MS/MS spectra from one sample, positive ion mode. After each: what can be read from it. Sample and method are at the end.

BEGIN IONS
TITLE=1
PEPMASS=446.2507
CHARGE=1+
188.0919 999 C8H14NO4+
269.1499 876 C13H21N2O4+ (C7H15NO4 lost)
287.1606 808 C13H23N2O5+ (C7H13NO3 lost)
283.1656 349 C14H23N2O4+ (C6H13NO4 lost)
301.1762 231 C14H25N2O5+ (C6H11NO3 lost)
297.1449 217 C14H21N2O5+ (C6H15NO3 lost)
170.0815 156 C8H12NO3+
315.1553 142 C14H23N2O6+ (C6H13NO2 lost)
129.1024 113
215.1032 74 C9H15N2O4+
120.0810 74
311.1606 69 C15H23N2O5+ (C5H13NO3 lost)
288.1647 68
110.0715 67 C5H8N3+
157.0975 56 C7H13N2O2+
270.1542 54
185.0922 50 C8H13N2O3+
189.0954 47
END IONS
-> C20H36N3O8+; most likely C20H35N3O8 as [M+H]+. No structure assigned. (p = 0.96). It comes off at 2.4 min.

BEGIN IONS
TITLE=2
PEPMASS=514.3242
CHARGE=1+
298.1764 999 C14H24N3O4+
397.2449 385 C19H33N4O5+ (C5H11NO2 lost)
199.1078 360 C9H15N2O3+
199.1441 222 C10H19N2O2+
171.1129 219 C8H15N2O2+
171.1493 202 C9H19N2O+
197.1286 199 C10H17N2O2+
369.2499 196 C18H33N4O4+ (C6H11NO3 lost)
280.1658 155 C14H22N3O3+
296.1972 154 C15H26N3O3+
514.3242 125 C24H44N5O7+ (precursor)
217.1549 111 C10H21N2O3+
169.1337 103 C9H17N2O+
299.1797 95
413.2762 91 C20H37N4O5+ (C4H7NO2 lost)
379.2343 89 C19H31N4O4+ (C5H13NO3 lost)
398.2480 56
END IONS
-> C24H44N5O7+; most likely C24H43N5O7 as [M+H]+. No structure assigned. Class: Polypeptides. (p = 1.00). It comes off at 2.4 min.
Candidates for C24H43N5O7 [M+H]+, with the chance of each: 11% CC(C)C(NC(=O)C(NC(=O)C(NC(=O)C1CCCN1C(=O)C(N)C(C)O)C(C)C)C(C)C)C(=O)O (in silico); 89% not listed

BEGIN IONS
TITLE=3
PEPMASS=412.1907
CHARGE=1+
166.0865 999 C9H12NO2+
230.0849 151 C10H16NO3S+ (C9H14N2O2 lost)
313.1220 148 C14H21N2O4S+ (C5H9NO lost)
247.1115 140
348.1924 87 C18H26N3O4+ (CH4OS lost)
249.1237 74 C13H17N2O3+ (C6H13NO2S lost)
167.0898 56
END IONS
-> C19H30N3O5S+; most likely C19H29N3O5S as [M+H]+. No structure assigned. Class: Polypeptides. (p = 0.99). It comes off at 2.4 min.
Candidates for C19H29N3O5S [M+H]+, with the chance of each: 10% CC(C)C(N)C(=O)NC(CCS(C)=O)C(=O)NC(Cc1ccccc1)C(=O)O (in silico); 90% not listed

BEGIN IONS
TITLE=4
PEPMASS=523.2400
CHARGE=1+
245.0771 999 C9H13N2O6+
229.1187 398 C10H17N2O4+
330.1664 386 C14H24N3O6+ (C10H11NO3 lost)
217.0823 361 C8H13N2O5+
358.1613 305 C15H24N3O7+ (C9H11NO2 lost)
277.1187 226 C14H17N2O4+
166.0865 216 C9H12NO2+
410.1565 178 C18H24N3O8+ (C6H11NO lost)
120.0809 152
392.1456 129 C18H22N3O7+ (C6H13NO2 lost)
102.0551 97 C4H8NO2+
523.2410 96 C24H35N4O9+ (precursor)
131.1181 85 C6H15N2O+
129.1024 83
228.0504 76 C9H10NO6+
199.0714 76 C8H11N2O4+
183.1131 75 C9H15N2O2+
246.0808 66
END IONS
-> C24H35N4O9+; most likely C24H34N4O9 as [M+H]+. No structure assigned. (p = 1.00). It comes off at 2.4 min.

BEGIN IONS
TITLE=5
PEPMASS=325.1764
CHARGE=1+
325.1761 999 C16H25N2O5+ (precursor)
225.1601 965 C12H21N2O2+ (C4H4O3 lost)
289.1550 838 C16H21N2O3+ (2 H2O lost)
183.1494 833 C10H19N2O+ (C6H6O4 lost)
307.1656 609 C16H23N2O4+ (H2O lost)
229.1551 516 C11H21N2O3+ (C5H4O2 lost)
271.1444 433 C16H19N2O2+ (3 H2O lost)
211.1444 418 C11H19N2O2+ (C5H6O3 lost)
207.1495 397 C12H19N2O+ (C4H6O4 lost)
208.1335 350 C12H18NO2+ (C4H7NO3 lost)
148.1122 289 C10H14N+ (C6H11NO5 lost)
265.1550 259 C14H21N2O3+ (C2H4O2 lost)
116.0708 192 C5H10NO2+
165.1389 186 C10H17N2+ (C6H8O5 lost)
261.1601 157 C15H21N2O2+ (CH2O2 + H2O lost)
247.1445 153 C14H19N2O2+ (C2H6O3 lost)
290.1583 101
154.0864 94 C8H12NO2+ (C8H13NO3 lost)
END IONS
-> Best ion formula, uncertain: C16H25N2O5+. (p = 0.81). It comes off at 2.4 min.

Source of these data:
Sample origin: Paraburkholderia sp. GV072
Mass spectrometer: Q Exactive
This injection: method: C18 reverse phase, positive mode, Q Exactive; material: culture supernatant; strain: Paraburkholderia sp. GV072; extract: methanol-water (1:1); medium: R2A
Data set: Populus trees 153 microbial isolates
MassIVE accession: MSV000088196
